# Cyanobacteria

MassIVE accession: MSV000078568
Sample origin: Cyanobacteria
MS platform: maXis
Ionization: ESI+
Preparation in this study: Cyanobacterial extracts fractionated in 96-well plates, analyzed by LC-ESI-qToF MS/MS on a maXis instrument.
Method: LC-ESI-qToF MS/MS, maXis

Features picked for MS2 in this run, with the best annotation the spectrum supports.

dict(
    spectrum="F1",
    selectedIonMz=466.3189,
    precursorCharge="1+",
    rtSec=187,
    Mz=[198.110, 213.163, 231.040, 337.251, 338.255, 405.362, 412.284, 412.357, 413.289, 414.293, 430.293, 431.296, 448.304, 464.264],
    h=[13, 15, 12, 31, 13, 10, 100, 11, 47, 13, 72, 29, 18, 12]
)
Ion formula C26H44NO6+; adduct and structure open. Estimated probability 0.99.
Peak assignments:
- 448.304 C26H42NO5+
- 430.293 C26H40NO4+
- 412.284 C26H38NO3+
- 337.251 C24H33O+
- 213.163 C16H21+
- 198.110 C10H16NO3+

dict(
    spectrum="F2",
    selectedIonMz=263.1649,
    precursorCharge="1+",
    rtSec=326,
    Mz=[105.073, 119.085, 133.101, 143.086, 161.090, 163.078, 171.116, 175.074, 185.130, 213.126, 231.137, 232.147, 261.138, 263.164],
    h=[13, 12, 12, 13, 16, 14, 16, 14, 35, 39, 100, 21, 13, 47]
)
Ion formula C16H23O3+; adduct and structure open. Estimated probability 0.97.
Peak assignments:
- 263.164 C16H23O3+ precursor
- 231.137 C15H19O2+
- 213.126 C15H17O+
- 185.130 C14H17+
- 175.074 C11H11O2+
- 171.116 C13H15+
- 143.086 C11H11+
- 133.101 C10H13+
- 119.085 C9H11+
Candidates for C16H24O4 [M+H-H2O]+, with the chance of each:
- C=C1C(=O)OC2C1CCC(C)(OC)C1CCC(C)(O)C21 (0.20)
- none of these (0.80)

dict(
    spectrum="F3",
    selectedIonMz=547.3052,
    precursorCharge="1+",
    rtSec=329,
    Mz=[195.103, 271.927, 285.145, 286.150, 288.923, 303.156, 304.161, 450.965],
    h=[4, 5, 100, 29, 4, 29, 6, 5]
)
Ion formula C32H44NaO6+; adduct and structure open. Estimated probability 0.96.
Peak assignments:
- 195.103 C11H15O3+

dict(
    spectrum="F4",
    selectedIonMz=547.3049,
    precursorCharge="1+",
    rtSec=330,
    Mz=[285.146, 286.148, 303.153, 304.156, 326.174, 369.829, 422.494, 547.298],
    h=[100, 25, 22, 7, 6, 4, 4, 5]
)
Ion formula C32H44NaO6+; adduct and structure open. Estimated probability 0.96.

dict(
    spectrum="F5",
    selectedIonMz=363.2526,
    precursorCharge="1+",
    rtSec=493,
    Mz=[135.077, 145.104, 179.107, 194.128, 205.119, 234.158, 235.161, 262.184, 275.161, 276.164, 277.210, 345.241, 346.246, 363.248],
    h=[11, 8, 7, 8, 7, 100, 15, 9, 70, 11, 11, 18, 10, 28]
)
Likely formula C20H36O4 ([M+Na]+, ion C20H36NaO4+). Estimated probability 0.92.
Peak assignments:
- 363.248 C20H36NaO4+ precursor
- 345.241 C20H34NaO3+
- 275.161 C15H24NaO3+
- 205.119 C11H18NaO2+
- 179.107 C11H15O2+
- 135.077 C7H12NaO+

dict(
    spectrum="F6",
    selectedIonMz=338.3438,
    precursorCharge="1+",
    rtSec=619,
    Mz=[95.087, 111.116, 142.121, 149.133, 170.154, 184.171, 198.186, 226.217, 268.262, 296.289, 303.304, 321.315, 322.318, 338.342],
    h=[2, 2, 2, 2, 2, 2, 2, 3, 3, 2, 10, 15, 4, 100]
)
Lipid FA 22:1 amide (C22H43NO, [M+H]+); chains and positions are not fixed. Estimated probability 0.90.
Peak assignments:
- 338.342 C22H44NO+ precursor
- 321.315 C22H41O+
- 303.304 C22H39+
- 268.262 C17H34NO+
- 226.217 C14H28NO+
- 198.186 C12H24NO+
- 184.171 C11H22NO+
- 170.154 C10H20NO+
- 149.133 C11H17+
- 142.121 C8H16NO+
- 111.116 C8H15+
- 95.087 C7H11+

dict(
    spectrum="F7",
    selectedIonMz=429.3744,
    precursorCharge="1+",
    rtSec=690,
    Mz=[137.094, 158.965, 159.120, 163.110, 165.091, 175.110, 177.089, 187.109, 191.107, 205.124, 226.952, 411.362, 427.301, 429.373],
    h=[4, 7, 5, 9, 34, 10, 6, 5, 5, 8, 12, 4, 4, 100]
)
Ion formula C29H49O2+; adduct and structure open. Estimated probability 0.91.
Peak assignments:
- 429.373 C29H49O2+ precursor
- 411.362 C29H47O+
- 205.124 C13H17O2+
- 191.107 C12H15O2+
- 177.089 C11H13O2+
- 175.110 C12H15O+
- 165.091 C10H13O2+
- 163.110 C11H15O+
- 137.094 C9H13O+
